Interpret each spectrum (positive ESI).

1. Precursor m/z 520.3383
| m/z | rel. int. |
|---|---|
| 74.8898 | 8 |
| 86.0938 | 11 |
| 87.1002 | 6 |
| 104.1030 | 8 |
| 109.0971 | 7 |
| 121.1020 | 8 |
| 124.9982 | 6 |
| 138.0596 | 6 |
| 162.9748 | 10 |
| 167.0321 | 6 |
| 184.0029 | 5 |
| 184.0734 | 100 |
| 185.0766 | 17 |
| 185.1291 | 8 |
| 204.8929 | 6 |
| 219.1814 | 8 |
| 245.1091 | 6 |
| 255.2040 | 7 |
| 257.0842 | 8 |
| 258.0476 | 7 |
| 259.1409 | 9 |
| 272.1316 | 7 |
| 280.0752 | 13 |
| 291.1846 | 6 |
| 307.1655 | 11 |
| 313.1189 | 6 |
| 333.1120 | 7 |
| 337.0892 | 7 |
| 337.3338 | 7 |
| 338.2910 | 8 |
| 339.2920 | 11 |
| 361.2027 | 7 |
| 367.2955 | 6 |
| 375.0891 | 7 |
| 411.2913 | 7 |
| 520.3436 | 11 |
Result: Composition C26H51NO7P+; not identified further. tR 376 s.
Peaks:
121.1020: C9H13+
184.0734: C5H15NO4P+
307.1655: C14H28O5P+
339.2920: C24H37N+•
367.2955: C19H44O4P+
520.3436: precursor

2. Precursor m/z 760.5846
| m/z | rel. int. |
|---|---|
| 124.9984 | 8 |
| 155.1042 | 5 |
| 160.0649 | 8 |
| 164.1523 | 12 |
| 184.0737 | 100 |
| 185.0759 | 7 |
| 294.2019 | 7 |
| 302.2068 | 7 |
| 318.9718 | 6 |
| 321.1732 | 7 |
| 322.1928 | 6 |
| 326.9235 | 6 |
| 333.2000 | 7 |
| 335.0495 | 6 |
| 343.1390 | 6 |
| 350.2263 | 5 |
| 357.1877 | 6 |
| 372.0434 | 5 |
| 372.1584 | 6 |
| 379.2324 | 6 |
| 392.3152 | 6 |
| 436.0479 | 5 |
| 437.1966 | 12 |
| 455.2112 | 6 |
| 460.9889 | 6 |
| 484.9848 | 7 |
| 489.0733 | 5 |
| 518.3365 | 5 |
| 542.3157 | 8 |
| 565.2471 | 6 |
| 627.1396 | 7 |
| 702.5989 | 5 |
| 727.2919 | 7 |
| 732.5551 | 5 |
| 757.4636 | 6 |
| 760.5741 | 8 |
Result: [M+H]+ of PC 34:1, C42H82NO8P (rule-based lipid annotation). Only the total of carbons and double bonds is known. tR 382 s.
Peaks:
184.0737: C5H15NO4P+
392.3152: C24H42NO3+
732.5551: C40H79NO8P+

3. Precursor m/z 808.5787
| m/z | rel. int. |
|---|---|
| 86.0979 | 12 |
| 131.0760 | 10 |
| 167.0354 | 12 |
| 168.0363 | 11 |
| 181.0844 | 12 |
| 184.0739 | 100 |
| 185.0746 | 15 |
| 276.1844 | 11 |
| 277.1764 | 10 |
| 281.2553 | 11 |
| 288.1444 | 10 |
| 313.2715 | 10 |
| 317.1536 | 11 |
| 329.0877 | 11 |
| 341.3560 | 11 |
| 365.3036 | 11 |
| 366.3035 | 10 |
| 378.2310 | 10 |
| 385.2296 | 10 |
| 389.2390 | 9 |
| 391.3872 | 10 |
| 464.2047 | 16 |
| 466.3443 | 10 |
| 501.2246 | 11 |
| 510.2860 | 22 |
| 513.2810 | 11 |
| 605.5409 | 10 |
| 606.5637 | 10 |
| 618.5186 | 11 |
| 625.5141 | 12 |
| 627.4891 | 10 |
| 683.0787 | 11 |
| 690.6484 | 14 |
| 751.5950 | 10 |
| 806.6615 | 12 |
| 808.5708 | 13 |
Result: Composition C44H84NNaO8P+; not identified further. This ion alone may not settle the call. tR 464 s.
Peaks:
181.0844: C8H14NaO3+
277.1764: C15H26NaO3+
313.2715: C19H37O3+
317.1536: C22H21O2+
606.5637: C42H72NO+
627.4891: C38H69NaO3P+

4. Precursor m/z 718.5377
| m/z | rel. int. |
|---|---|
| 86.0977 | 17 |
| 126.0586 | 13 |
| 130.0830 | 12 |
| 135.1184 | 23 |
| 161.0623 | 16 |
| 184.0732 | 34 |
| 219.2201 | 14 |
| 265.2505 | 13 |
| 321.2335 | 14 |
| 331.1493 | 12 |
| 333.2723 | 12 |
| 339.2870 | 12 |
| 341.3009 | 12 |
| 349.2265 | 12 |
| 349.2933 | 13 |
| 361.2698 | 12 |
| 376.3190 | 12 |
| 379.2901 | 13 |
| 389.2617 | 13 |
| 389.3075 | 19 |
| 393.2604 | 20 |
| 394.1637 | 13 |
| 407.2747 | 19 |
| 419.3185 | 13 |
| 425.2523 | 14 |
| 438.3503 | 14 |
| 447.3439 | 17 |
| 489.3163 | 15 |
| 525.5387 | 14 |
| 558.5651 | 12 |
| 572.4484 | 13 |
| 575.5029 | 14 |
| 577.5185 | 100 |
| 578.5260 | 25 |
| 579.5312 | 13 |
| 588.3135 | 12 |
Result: Composition C39H77NO8P+; not identified further. tR 541 s.
Peaks:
184.0732: C5H15NO4P+
265.2505: C18H33O+
339.2870: C21H39O3+
349.2933: C19H41O5+
376.3190: C24H42NO2+
393.2604: C23H37O5+
525.5387: C38H69+
575.5029: C37H67O4+
577.5185: C37H69O4+
578.5260: C33H73NO4P+
579.5312: C37H71O4+

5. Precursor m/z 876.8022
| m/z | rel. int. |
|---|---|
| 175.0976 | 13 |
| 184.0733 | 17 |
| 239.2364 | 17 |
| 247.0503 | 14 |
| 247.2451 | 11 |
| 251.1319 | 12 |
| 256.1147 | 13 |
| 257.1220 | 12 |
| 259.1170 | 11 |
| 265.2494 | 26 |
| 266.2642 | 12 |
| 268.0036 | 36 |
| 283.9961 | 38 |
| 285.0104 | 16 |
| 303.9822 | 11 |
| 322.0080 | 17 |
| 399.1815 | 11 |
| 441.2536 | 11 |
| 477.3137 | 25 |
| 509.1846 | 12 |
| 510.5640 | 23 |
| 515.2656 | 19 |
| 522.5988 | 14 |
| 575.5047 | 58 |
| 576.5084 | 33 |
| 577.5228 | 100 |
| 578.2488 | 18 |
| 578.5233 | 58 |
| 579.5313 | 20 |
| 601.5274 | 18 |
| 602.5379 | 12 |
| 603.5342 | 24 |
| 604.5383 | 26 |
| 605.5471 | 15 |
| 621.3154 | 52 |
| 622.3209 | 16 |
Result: Level 3: TG 52:2 | C55H102O6 | [M+NH4]+. tR 587 s.
Peaks:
239.2364: C16H31O+
259.1170: C12H19O6+
522.5988: C36H76N+
575.5047: C37H67O4+
576.5084: C37H68O4+•
579.5313: C37H71O4+
602.5379: C35H72NO6+
603.5342: C39H71O4+
604.5383: C39H72O4+•
605.5471: C39H73O4+

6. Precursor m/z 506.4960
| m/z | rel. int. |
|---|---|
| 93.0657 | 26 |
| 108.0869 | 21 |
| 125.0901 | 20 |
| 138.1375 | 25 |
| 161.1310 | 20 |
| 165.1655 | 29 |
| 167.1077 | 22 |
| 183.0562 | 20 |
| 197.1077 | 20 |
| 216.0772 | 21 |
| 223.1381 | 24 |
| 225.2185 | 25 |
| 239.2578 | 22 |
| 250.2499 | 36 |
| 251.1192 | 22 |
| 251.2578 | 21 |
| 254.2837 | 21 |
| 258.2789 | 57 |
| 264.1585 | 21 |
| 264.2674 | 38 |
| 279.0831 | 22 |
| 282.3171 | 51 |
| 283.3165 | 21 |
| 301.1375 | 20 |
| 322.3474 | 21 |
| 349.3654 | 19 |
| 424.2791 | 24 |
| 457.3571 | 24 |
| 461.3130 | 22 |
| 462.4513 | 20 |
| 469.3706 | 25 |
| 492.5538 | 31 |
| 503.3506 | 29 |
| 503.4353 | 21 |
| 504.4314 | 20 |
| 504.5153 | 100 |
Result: [M+H-H2O]+ of Cer 18:1;O2/15:0, C33H65NO3 (rule-based lipid annotation). Double-bond positions are not determined. tR 734 s.
Peaks:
254.2837: C17H36N+
258.2789: C16H36NO+
264.2674: C18H34N+
322.3474: C22H44N+

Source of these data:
Organism listed for the study: Pseudomonas aeruginosa group
Acquired on: maXis
Study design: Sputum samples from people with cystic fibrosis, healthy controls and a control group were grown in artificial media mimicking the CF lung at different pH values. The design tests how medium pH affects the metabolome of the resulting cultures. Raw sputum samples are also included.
Setting: pH 5.5
Material: sputum culture in artificial CF medium
Study: WinCF pH Experiments
Tags: cystic fibrosis
